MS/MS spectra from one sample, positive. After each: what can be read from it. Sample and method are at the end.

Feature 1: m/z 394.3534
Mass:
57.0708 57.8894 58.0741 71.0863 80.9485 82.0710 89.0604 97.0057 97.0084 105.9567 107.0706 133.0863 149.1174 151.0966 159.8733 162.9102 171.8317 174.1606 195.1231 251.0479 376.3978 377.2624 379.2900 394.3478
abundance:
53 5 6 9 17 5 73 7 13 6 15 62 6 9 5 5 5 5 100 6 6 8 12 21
Ion C21H48NO5+, likely [M+NH4]+ of C21H44O5; structure open. Retention 10.3 min. Collision energy 27.5.
Annotated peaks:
- 57.0708 = C4H9+
- 71.0863 = C5H11+
- 107.0706 = C4H11O3+
- 149.1174 = C7H17O3+
- 151.0966 = C6H15O4+
- 195.1231 = C8H19O5+
Chance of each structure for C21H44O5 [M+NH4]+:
- 2-[2-[2-(2-tridecoxyethoxy)ethoxy]ethoxy]ethanol, CCCCCCCCCCCCCOCCOCCOCCOCCO (0.30)
- 2-[2-[2-[2-(11-methyldodecoxy)ethoxy]ethoxy]ethoxy]ethanol, CC(C)CCCCCCCCCCOCCOCCOCCOCCO (0.05)
- something else (0.65)

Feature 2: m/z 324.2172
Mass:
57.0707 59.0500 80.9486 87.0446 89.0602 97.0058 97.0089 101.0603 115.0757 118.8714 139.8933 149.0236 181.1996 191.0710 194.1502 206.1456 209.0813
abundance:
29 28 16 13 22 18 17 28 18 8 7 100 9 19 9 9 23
Ion formula C18H30NO4+; adduct and structure open. Retention 10.4 min. Collision energy 27.5.
Annotated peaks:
- 57.0707 = C4H9+
- 59.0500 = C3H7O+
- 87.0446 = C4H7O2+
- 101.0603 = C5H9O2+
- 115.0757 = C6H11O2+
- 149.0236 = C8H5O3+
- 209.0813 = C11H13O4+
Chance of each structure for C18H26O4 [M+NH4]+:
- 2-O-heptyl 1-O-propyl benzene-1,2-dicarboxylate, CCCCCCCOC(=O)c1ccccc1C(=O)OCCC (0.11)
- 4-O-heptyl 1-O-propyl benzene-1,4-dicarboxylate, CCCCCCCOC(=O)c1ccc(C(=O)OCCC)cc1 (0.05)
- CCCOC(=O)c1ccccc1C(=O)OC(C(C)C)C(C)C (0.04)
- something else (0.80)

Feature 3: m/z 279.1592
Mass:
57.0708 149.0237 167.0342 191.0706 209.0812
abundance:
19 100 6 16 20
Ion C16H23O4+, likely [M+H]+ of C16H22O4; structure open. Retention 10.8 min. Collision energy 27.5.
Annotated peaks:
- 57.0708 = C4H9+
- 149.0237 = C8H5O3+
- 167.0342 = C8H7O4+
- 191.0706 = C11H11O3+ (C5H12O lost)
- 209.0812 = C11H13O4+ (C5H10 lost)
Chance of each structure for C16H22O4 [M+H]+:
- 2-O-pentan-2-yl 1-O-propyl benzene-1,2-dicarboxylate, CCCOC(=O)c1ccccc1C(=O)OC(C)CCC (0.06)
- Dibutyl phthalate, CCCCOC(=O)c1ccccc1C(=O)OCCCC (0.04)
- Diisobutyl phthalate, CC(C)COC(=O)c1ccccc1C(=O)OCC(C)C (0.03)
- something else (0.87)

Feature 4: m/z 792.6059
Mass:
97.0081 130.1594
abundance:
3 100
Unassigned. Retention 10.8 min. Collision energy 27.5.

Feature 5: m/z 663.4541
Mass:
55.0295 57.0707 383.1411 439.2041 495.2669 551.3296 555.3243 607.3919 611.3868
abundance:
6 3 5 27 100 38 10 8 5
Level 2: Tris(2,4-di-tert-butylphenyl)phosphate | C42H63O4P | [M+H]+ | CC(C)(C)c1ccc(OP(=O)(Oc2ccc(C(C)(C)C)cc2C(C)(C)C)Oc2ccc(C(C)(C)C)cc2C(C)(C)C)c(C(C)(C)C)c1. Retention 10.5 min. Collision energy 27.5.
Annotated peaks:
- 383.1411 = C22H24O4P+
- 439.2041 = C26H32O4P+
- 495.2669 = C30H40O4P+
- 551.3296 = C34H48O4P+
- 607.3919 = C38H56O4P+ (C4H8 lost)

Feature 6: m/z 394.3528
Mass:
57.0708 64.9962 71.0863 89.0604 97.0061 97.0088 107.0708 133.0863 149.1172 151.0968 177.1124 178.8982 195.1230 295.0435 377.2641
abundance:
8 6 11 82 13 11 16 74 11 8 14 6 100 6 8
Ion C21H48NO5+, likely [M+NH4]+ of C21H44O5; structure open. Retention 10.7 min. Collision energy 27.5.
Annotated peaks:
- 57.0708 = C4H9+
- 71.0863 = C5H11+
- 107.0708 = C4H11O3+
- 149.1172 = C7H17O3+
- 151.0968 = C6H15O4+
- 195.1230 = C8H19O5+
Chance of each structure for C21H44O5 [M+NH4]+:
- 2-[2-[2-(2-tridecoxyethoxy)ethoxy]ethoxy]ethanol, CCCCCCCCCCCCCOCCOCCOCCOCCO (0.13)
- 2-[2-[2-(2-tridecan-7-yloxyethoxy)ethoxy]ethoxy]ethanol, CCCCCCC(CCCCCC)OCCOCCOCCOCCO (0.06)
- CCCCCCCCCCCC(C)OCCOCCOCCOCCO (in silico) (0.04)
- something else (0.77)

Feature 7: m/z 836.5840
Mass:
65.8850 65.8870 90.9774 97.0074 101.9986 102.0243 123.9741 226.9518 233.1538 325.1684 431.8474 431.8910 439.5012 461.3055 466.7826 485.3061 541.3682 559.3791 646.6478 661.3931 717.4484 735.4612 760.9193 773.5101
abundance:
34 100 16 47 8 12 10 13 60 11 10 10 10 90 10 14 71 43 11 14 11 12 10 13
No annotation. Retention 10.2 min. Collision energy 27.5.

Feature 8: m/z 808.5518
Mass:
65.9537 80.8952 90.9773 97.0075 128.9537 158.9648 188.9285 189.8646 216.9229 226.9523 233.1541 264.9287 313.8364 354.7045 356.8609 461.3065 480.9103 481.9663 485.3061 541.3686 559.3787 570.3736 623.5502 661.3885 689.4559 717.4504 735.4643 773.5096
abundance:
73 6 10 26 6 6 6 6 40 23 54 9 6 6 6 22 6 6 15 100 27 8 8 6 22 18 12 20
Not annotated. Retention 10.3 min. Collision energy 27.5.

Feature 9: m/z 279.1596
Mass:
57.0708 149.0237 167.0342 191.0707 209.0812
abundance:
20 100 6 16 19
Ion C16H23O4+, likely [M+H]+ of C16H22O4; structure open. Retention 10.2 min. Collision energy 27.5.
Annotated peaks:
- 57.0708 = C4H9+
- 149.0237 = C8H5O3+
- 167.0342 = C8H7O4+
- 191.0707 = C11H11O3+ (C5H12O lost)
- 209.0812 = C11H13O4+ (C5H10 lost)
Chance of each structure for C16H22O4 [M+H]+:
- 2-O-pentan-2-yl 1-O-propyl benzene-1,2-dicarboxylate, CCCOC(=O)c1ccccc1C(=O)OC(C)CCC (0.06)
- Dibutyl phthalate, CCCCOC(=O)c1ccccc1C(=O)OCCCC (0.04)
- Diisobutyl phthalate, CC(C)COC(=O)c1ccccc1C(=O)OCC(C)C (0.03)
- something else (0.87)

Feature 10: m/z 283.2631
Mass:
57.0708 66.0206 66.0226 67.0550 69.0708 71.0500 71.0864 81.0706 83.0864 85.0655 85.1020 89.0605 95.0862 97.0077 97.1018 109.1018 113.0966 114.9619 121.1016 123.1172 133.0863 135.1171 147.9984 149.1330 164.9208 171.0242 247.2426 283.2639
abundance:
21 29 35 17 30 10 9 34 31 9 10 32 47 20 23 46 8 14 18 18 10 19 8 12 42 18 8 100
Ion C18H35O2+, likely [M+H]+ of C18H34O2; structure open. Retention 10.8 min. Collision energy 27.5.
Annotated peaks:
- 57.0708 = C4H9+
- 67.0550 = C5H7+
- 69.0708 = C5H9+
- 71.0500 = C4H7O+
- 71.0864 = C5H11+
- 81.0706 = C6H9+
- 83.0864 = C6H11+
- 85.0655 = C5H9O+
- 85.1020 = C6H13+
- 95.0862 = C7H11+
- 97.1018 = C7H13+
- 109.1018 = C8H13+
- 113.0966 = C7H13O+
- 121.1016 = C9H13+
- 123.1172 = C9H15+
- 135.1171 = C10H15+
- 149.1330 = C11H17+
- 247.2426 = C18H31+ (2 H2O lost)
- 283.2639 = C18H35O2+ precursor

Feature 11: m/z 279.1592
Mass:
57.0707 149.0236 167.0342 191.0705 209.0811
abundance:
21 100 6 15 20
Ion C16H23O4+, likely [M+H]+ of C16H22O4; structure open. Retention 10.6 min. Collision energy 27.5.
Annotated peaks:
- 57.0707 = C4H9+
- 149.0236 = C8H5O3+
- 167.0342 = C8H7O4+
- 191.0705 = C11H11O3+ (C5H12O lost)
- 209.0811 = C11H13O4+ (C5H10 lost)
Chance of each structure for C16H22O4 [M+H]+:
- 2-O-pentan-2-yl 1-O-propyl benzene-1,2-dicarboxylate, CCCOC(=O)c1ccccc1C(=O)OC(C)CCC (0.06)
- Dibutyl phthalate, CCCCOC(=O)c1ccccc1C(=O)OCCCC (0.04)
- Diisobutyl phthalate, CC(C)COC(=O)c1ccccc1C(=O)OCC(C)C (0.03)
- something else (0.87)

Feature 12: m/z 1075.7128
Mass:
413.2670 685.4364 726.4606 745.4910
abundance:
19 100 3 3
No annotation. Retention 10.7 min. Collision energy 27.5.

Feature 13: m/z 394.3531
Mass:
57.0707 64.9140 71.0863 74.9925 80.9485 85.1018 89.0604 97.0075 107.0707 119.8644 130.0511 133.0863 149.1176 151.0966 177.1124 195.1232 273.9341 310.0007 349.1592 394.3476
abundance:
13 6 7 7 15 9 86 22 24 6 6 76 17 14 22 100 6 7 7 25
Ion C21H48NO5+, likely [M+NH4]+ of C21H44O5; structure open. Retention 10.6 min. Collision energy 27.5.
Annotated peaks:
- 57.0707 = C4H9+
- 71.0863 = C5H11+
- 85.1018 = C6H13+
- 107.0707 = C4H11O3+
- 149.1176 = C7H17O3+
- 151.0966 = C6H15O4+
- 195.1232 = C8H19O5+
Chance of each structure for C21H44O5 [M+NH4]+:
- 2-[2-[2-(2-tridecoxyethoxy)ethoxy]ethoxy]ethanol, CCCCCCCCCCCCCOCCOCCOCCOCCO (0.13)
- 2-[2-[2-(2-tridecan-7-yloxyethoxy)ethoxy]ethoxy]ethanol, CCCCCCC(CCCCCC)OCCOCCOCCOCCO (0.06)
- CCCCCCCCCCCC(C)OCCOCCOCCOCCO (in silico) (0.04)
- something else (0.77)

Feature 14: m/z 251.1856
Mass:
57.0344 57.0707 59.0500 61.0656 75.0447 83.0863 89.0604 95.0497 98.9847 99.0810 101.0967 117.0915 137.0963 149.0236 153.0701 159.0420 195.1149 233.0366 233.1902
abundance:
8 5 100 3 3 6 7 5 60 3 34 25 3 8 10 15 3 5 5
Ion C12H27O5+, likely [M+H]+ of C12H26O5; structure open. Retention 10.3 min. Collision energy 27.5.
Annotated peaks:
- 57.0344 = C3H5O+
- 57.0707 = C4H9+
- 59.0500 = C3H7O+
- 83.0863 = C6H11+
- 89.0604 = C4H9O2+
- 95.0497 = C6H7O+
- 101.0967 = C6H13O+
- 117.0915 = C6H13O2+
Chance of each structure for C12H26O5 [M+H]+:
- Tetrapropylene glycol, CC(O)COC(C)COC(C)COC(C)CO (0.31)
- 1-[2-[2-(2-hydroxypropoxy)propoxy]propoxy]propan-2-ol, CC(O)COCC(C)OCC(C)OCC(C)O (0.06)
- 3-[3-[3-(3-hydroxypropoxy)propoxy]propoxy]propan-1-ol, OCCCOCCCOCCCOCCCO (0.05)
- CC(O)COC(C)COCC(C)OCC(C)O (0.03)
- something else (0.55)

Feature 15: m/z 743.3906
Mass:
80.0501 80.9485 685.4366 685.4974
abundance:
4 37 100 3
No annotation. Retention 10.7 min. Collision energy 27.5.

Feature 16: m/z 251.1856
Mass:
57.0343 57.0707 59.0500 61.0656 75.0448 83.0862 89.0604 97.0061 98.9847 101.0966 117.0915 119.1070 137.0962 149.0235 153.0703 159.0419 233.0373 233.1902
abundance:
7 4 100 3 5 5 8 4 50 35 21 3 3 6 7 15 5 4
Ion C12H27O5+, likely [M+H]+ of C12H26O5; structure open. Retention 10.5 min. Collision energy 27.5.
Annotated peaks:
- 57.0343 = C3H5O+
- 57.0707 = C4H9+
- 59.0500 = C3H7O+
- 75.0448 = C3H7O2+
- 83.0862 = C6H11+
- 89.0604 = C4H9O2+
- 101.0966 = C6H13O+
- 117.0915 = C6H13O2+
Chance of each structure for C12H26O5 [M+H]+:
- Tetrapropylene glycol, CC(O)COC(C)COC(C)COC(C)CO (0.31)
- 1-[2-[2-(2-hydroxypropoxy)propoxy]propoxy]propan-2-ol, CC(O)COCC(C)OCC(C)OCC(C)O (0.06)
- 3-[3-[3-(3-hydroxypropoxy)propoxy]propoxy]propan-1-ol, OCCCOCCCOCCCOCCCO (0.05)
- CC(O)COC(C)COCC(C)OCC(C)O (0.03)
- something else (0.55)

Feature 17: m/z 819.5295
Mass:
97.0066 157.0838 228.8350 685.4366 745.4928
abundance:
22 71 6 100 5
No annotation. Retention 10.7 min. Collision energy 27.5.

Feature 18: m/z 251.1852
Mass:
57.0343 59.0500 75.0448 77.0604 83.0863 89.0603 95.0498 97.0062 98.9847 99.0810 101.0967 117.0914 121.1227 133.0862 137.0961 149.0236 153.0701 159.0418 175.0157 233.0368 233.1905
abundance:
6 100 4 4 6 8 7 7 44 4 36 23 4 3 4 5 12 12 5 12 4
Ion C12H27O5+, likely [M+H]+ of C12H26O5; structure open. Retention 10.7 min. Collision energy 27.5.
Annotated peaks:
- 57.0343 = C3H5O+
- 59.0500 = C3H7O+
- 75.0448 = C3H7O2+
- 83.0863 = C6H11+
- 89.0603 = C4H9O2+
- 95.0498 = C6H7O+
- 101.0967 = C6H13O+
- 117.0914 = C6H13O2+
- 137.0961 = C9H13O+
Chance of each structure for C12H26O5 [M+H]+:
- Tetrapropylene glycol, CC(O)COC(C)COC(C)COC(C)CO (0.31)
- 1-[2-[2-(2-hydroxypropoxy)propoxy]propoxy]propan-2-ol, CC(O)COCC(C)OCC(C)OCC(C)O (0.06)
- 3-[3-[3-(3-hydroxypropoxy)propoxy]propoxy]propan-1-ol, OCCCOCCCOCCCOCCCO (0.05)
- CC(O)COC(C)COCC(C)OCC(C)O (0.03)
- something else (0.55)

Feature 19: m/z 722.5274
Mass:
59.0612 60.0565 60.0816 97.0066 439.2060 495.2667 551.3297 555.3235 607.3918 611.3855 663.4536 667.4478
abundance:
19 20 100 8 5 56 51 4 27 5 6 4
Unknown. Retention 10.6 min. Collision energy 27.5.

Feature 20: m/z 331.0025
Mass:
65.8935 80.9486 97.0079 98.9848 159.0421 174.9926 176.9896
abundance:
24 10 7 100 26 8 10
Unknown. Retention 10.2 min. Collision energy 27.5.

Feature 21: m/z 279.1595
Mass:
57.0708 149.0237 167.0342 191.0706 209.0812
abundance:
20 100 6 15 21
Ion C16H23O4+, likely [M+H]+ of C16H22O4; structure open. Retention 10.4 min. Collision energy 27.5.
Annotated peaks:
- 57.0708 = C4H9+
- 149.0237 = C8H5O3+
- 167.0342 = C8H7O4+
- 191.0706 = C11H11O3+ (C5H12O lost)
- 209.0812 = C11H13O4+ (C5H10 lost)
Chance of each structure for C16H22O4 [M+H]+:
- 2-O-pentan-2-yl 1-O-propyl benzene-1,2-dicarboxylate, CCCOC(=O)c1ccccc1C(=O)OC(C)CCC (0.06)
- Dibutyl phthalate, CCCCOC(=O)c1ccccc1C(=O)OCCCC (0.04)
- Diisobutyl phthalate, CC(C)COC(=O)c1ccccc1C(=O)OCC(C)C (0.03)
- something else (0.87)

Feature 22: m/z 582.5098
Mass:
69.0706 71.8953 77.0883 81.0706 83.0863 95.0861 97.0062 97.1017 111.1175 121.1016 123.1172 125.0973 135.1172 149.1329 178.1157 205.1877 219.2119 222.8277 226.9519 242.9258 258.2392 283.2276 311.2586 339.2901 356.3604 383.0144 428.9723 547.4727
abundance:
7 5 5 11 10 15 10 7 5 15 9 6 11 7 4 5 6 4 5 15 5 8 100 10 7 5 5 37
Fragments are those of a diacylglycerol. Mass fits DG 16:1_16:1, C35H64O5, as [M+NH4]+. Retention 10.7 min. Collision energy 27.5.
Annotated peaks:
- 69.0706 = C5H9+
- 81.0706 = C6H9+
- 83.0863 = C6H11+
- 95.0861 = C7H11+
- 97.1017 = C7H13+
- 111.1175 = C8H15+
- 121.1016 = C9H13+
- 123.1172 = C9H15+
- 125.0973 = C8H13O+
- 135.1172 = C10H15+
- 149.1329 = C11H17+
- 219.2119 = C16H27+
- 283.2276 = C17H31O3+
- 311.2586 = C19H35O3+
- 339.2901 = C21H39O3+
- 547.4727 = C35H63O4+ (H2O + NH3 lost)

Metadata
Organism or sample type: Homo sapiens
MS platform: Thermo Q Exactive Orbitrap
Sample: time: day 6; strain: TERT-hWA; extract: hexane phase; treatment: adipogenic differentiation cocktail; material: Adipocyte spheroids; method: hexane phase; reversed phase C18; positive mode
Dataset: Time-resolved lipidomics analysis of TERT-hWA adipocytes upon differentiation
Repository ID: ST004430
